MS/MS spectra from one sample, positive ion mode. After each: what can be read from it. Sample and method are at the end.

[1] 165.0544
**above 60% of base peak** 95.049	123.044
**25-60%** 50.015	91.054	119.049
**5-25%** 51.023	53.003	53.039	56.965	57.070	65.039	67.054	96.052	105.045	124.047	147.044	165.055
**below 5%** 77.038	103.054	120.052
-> Ion formula C9H9O3+; adduct and structure open. Confidence 1.00. Retention 114 s.
Peak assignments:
  165.055 C9H9O3+ precursor
  147.044 C9H7O2+ loss of H2O
  123.044 C7H7O2+ loss of C2H2O
  119.049 C8H7O+ loss of CH2O2
  95.049 C6H7O+ loss of C3H2O2
  91.054 C7H7+ loss of C2H2O3
  77.038 C6H5+ loss of C3H4O3
  67.054 C5H7+ loss of C4H2O3
  65.039 C5H5+ loss of C4H4O3
  53.039 C4H5+ loss of C5H4O3
  53.003 C3HO+ loss of C6H8O2
  51.023 C4H3+ loss of C5H6O3
  50.015 C4H2+•

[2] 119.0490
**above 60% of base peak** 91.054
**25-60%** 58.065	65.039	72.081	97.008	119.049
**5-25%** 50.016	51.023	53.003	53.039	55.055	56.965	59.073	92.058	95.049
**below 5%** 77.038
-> Ion formula C8H7O+; adduct and structure open. Possibly formed in the source. Confidence 1.00. Retention 114 s.
Peak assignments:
  119.049 C8H7O+ precursor
  91.054 C7H7+ loss of CO
  65.039 C5H5+ loss of C3H2O
  53.039 C4H5+ loss of C4H2O
  53.003 C3HO+ loss of C5H6
  51.023 C4H3+ loss of C4H4O
  50.016 C4H2+•

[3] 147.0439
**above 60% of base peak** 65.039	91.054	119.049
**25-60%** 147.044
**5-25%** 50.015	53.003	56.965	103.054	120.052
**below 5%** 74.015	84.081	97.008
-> Ion formula C9H7O2+; adduct and structure open. Confidence 1.00. Retention 115 s.
Peak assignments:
  147.044 C9H7O2+ precursor
  119.049 C8H7O+ loss of CO
  103.054 C8H7+ loss of CO2
  91.054 C7H7+ loss of C2O2
  65.039 C5H5+ loss of C4H2O2
  53.003 C3HO+ loss of C6H6O
  50.015 C4H2+•

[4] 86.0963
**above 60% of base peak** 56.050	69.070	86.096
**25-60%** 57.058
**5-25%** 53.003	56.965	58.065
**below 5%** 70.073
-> Ion formula C5H12N+; adduct and structure open. Confidence 1.00. Retention 119 s.
Peak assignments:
  86.096 C5H12N+ precursor
  69.070 C5H9+ loss of NH3
  58.065 C3H8N+ loss of C2H4
  56.050 C3H6N+ loss of C2H6

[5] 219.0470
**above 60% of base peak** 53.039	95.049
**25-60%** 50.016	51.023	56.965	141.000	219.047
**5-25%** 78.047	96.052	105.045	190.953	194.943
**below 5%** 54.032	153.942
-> Ion formula C12H11O2S+; adduct and structure open. Confidence 1.00. Retention 122 s.
Peak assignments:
  219.047 C12H11O2S+ precursor
  141.000 C6H5O2S+ loss of C6H6
  95.049 C6H7O+ loss of C6H4OS
  53.039 C4H5+ loss of C8H6O2S
  51.023 C4H3+ loss of C8H8O2S
  50.016 C4H2+•

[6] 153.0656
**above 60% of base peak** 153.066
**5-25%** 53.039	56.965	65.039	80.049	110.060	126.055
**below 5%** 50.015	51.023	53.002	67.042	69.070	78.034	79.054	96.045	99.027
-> C7H8N2O2, seen as [M+H]+; assigned to N1-Methyl-2-pyridone-5-carboxamide, Cn1cc(C(N)=O)ccc1=O. Likely class: Pyridines and derivatives. Confidence 0.90. Retention 135 s.
Ranked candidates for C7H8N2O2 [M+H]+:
  N1-Methyl-2-pyridone-5-carboxamide, Cn1cc(C(N)=O)ccc1=O 0.90
  other 0.10
Peak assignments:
  153.066 C7H9N2O2+ precursor
  126.055 C6H8NO2+ loss of HCN
  110.060 C6H8NO+ loss of HNCO
  96.045 C5H6NO+ loss of C2H3NO
  80.049 C5H6N+ loss of C2H3NO2
  79.054 C6H7+ loss of CH2N2O2
  78.034 C5H4N+ loss of C2H5NO2
  69.070 C5H9+ loss of C2N2O2
  65.039 C5H5+ loss of C2H4N2O2
  53.039 C4H5+ loss of C3H4N2O2
  53.002 C3HO+ loss of C4H8N2O
  51.023 C4H3+ loss of C3H6N2O2
  50.015 C4H2+•

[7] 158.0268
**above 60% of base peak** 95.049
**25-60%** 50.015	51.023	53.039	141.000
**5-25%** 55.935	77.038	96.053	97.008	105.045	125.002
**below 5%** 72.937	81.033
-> Level 3: C6H7NO2S | [M+H]+ | Benzenesulfonamide or isomer | NS(=O)(=O)c1ccccc1. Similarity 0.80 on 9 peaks. Retention 137 s.
Peak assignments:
  95.049 C6H7O+ loss of HNOS
  81.033 C5H5O+ loss of CH3NOS
  77.038 C6H5+ loss of H3NO2S
  53.039 C4H5+ loss of C2H3NO2S
  51.023 C4H3+ loss of C2H5NO2S
  50.015 C4H2+•

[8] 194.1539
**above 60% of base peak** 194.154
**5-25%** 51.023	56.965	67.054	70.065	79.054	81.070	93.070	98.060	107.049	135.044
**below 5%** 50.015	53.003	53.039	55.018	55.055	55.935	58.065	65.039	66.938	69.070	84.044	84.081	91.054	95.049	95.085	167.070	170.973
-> Ion formula probably C12H20NO+. Confidence 0.88. Retention 145 s.
Peak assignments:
  194.154 C12H20NO+ precursor
  107.049 C7H7O+ loss of C5H13N
  98.060 C5H8NO+ loss of C7H12
  95.085 C7H11+ loss of C5H9NO
  95.049 C6H7O+ loss of C6H13N
  93.070 C7H9+ loss of C5H11NO
  91.054 C7H7+ loss of C5H13NO
  84.081 C5H10N+ loss of C7H10O
  84.044 C4H6NO+ loss of C8H14
  81.070 C6H9+ loss of C6H11NO
  79.054 C6H7+ loss of C6H13NO
  70.065 C4H8N+ loss of C8H12O
  69.070 C5H9+ loss of C7H11NO
  67.054 C5H7+ loss of C7H13NO
  65.039 C5H5+ loss of C7H15NO
  58.065 C3H8N+ loss of C9H12O
  55.055 C4H7+ loss of C8H13NO
  55.018 C3H3O+ loss of C9H17N
  53.039 C4H5+ loss of C8H15NO
  53.003 C3HO+ loss of C9H19N
  51.023 C4H3+ loss of C8H17NO
  50.015 C4H2+•

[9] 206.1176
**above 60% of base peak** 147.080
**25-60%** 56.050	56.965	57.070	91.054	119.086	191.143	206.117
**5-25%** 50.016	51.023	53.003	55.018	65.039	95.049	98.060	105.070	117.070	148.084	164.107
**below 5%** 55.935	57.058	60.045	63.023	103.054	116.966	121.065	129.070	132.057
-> Ion formula C12H16NO2+; adduct and structure open. Confidence 0.98. Retention 151 s.
Peak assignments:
  206.117 C12H16NO2+ precursor
  164.107 C10H14NO+ loss of C2H2O
  147.080 C10H11O+ loss of C2H5NO
  119.086 C9H11+ loss of C3H5NO2
  117.070 C9H9+ loss of C3H7NO2
  105.070 C8H9+ loss of C4H7NO2
  103.054 C8H7+ loss of C4H9NO2
  98.060 C5H8NO+ loss of C7H8O
  95.049 C6H7O+ loss of C6H9NO
  91.054 C7H7+ loss of C5H9NO2
  65.039 C5H5+ loss of C7H11NO2
  63.023 C5H3+ loss of C7H13NO2
  60.045 C2H6NO+ loss of C10H10O
  57.070 C4H9+ loss of C8H7NO2
  56.050 C3H6N+ loss of C9H10O2
  55.018 C3H3O+ loss of C9H13NO
  53.003 C3HO+ loss of C9H15NO
  51.023 C4H3+ loss of C8H13NO2

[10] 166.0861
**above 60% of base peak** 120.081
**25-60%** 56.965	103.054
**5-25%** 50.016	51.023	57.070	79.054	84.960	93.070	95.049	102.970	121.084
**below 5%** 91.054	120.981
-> C9H11NO2, seen as [M+H]+; assigned to Phenylalanine, NC(Cc1ccccc1)C(=O)O. Confidence 0.92. Retention 183 s.
Ranked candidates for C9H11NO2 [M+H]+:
  Phenylalanine, NC(Cc1ccccc1)C(=O)O 0.92
  other 0.08
Peak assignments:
  120.081 C8H10N+ phenylalanine immonium
  103.054 C8H7+ loss of CH5NO2
  95.049 C6H7O+ loss of C3H5NO
  93.070 C7H9+ from *Cc1ccccc1
  79.054 C6H7+ from *c1ccccc1
  57.070 C4H9+ loss of C5H3NO2
  51.023 C4H3+ loss of C5H9NO2
  50.016 C4H2+•

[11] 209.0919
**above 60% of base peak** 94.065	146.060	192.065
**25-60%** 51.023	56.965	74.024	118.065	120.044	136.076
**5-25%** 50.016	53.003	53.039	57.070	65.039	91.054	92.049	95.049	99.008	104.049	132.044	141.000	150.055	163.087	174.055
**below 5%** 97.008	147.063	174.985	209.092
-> C10H12N2O3, [M+H]+: Kynurenine or an isomer (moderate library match). Nc1ccccc1C(=O)CC(N)C(=O)O. Belongs to Organic oxygen compounds / Organooxygen compounds. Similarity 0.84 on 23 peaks. Retention 187 s.
Peak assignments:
  209.092 C10H13N2O3+ precursor
  192.065 C10H10NO3+ loss of NH3
  174.055 C10H8NO2+ loss of H2O + NH3
  163.087 C9H11N2O+ loss of CH2O2
  150.055 C8H8NO2+ loss of C2H5NO
  146.060 C9H8NO+ loss of CH5NO2
  136.076 C8H10NO+ loss of C2H3NO2
  132.044 C8H6NO+ loss of C2H7NO2
  120.044 C7H6NO+ loss of C3H7NO2
  118.065 C8H8N+ loss of C2H5NO3
  104.049 C7H6N+ loss of C3H7NO3
  99.008 C4H3O3+ loss of C6H10N2
  95.049 C6H7O+ loss of C4H6N2O2
  94.065 C6H8N+ loss of C4H5NO3
  92.049 C6H6N+ loss of C4H7NO3
  91.054 C7H7+ loss of C3H6N2O3
  74.024 C2H4NO2+ loss of C8H9NO
  65.039 C5H5+ loss of C5H8N2O3
  53.039 C4H5+ loss of C6H8N2O3
  53.003 C3HO+ loss of C7H12N2O2
  51.023 C4H3+ loss of C6H10N2O3
  50.016 C4H2+•

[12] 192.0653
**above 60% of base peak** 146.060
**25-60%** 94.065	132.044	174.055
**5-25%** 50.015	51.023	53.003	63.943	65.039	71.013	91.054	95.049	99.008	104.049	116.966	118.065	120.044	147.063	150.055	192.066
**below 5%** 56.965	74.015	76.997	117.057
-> Ion formula C10H10NO3+; adduct and structure open. Confidence 1.00. Retention 189 s.
Peak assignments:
  192.066 C10H10NO3+ precursor
  174.055 C10H8NO2+ loss of H2O
  150.055 C8H8NO2+ loss of C2H2O
  146.060 C9H8NO+ loss of CH2O2
  132.044 C8H6NO+ loss of C2H4O2
  120.044 C7H6NO+ loss of C3H4O2
  118.065 C8H8N+ loss of C2H2O3
  104.049 C7H6N+ loss of C3H4O3
  99.008 C4H3O3+ loss of C6H7N
  95.049 C6H7O+ loss of C4H3NO2
  94.065 C6H8N+ loss of C4H2O3
  91.054 C7H7+ loss of C3H3NO3
  71.013 C3H3O2+ loss of C7H7NO
  65.039 C5H5+ loss of C5H5NO3
  53.003 C3HO+ loss of C7H9NO2
  51.023 C4H3+ loss of C6H7NO3
  50.015 C4H2+•

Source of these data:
Organism: Homo sapiens
Acquired on: Q Exactive
Sample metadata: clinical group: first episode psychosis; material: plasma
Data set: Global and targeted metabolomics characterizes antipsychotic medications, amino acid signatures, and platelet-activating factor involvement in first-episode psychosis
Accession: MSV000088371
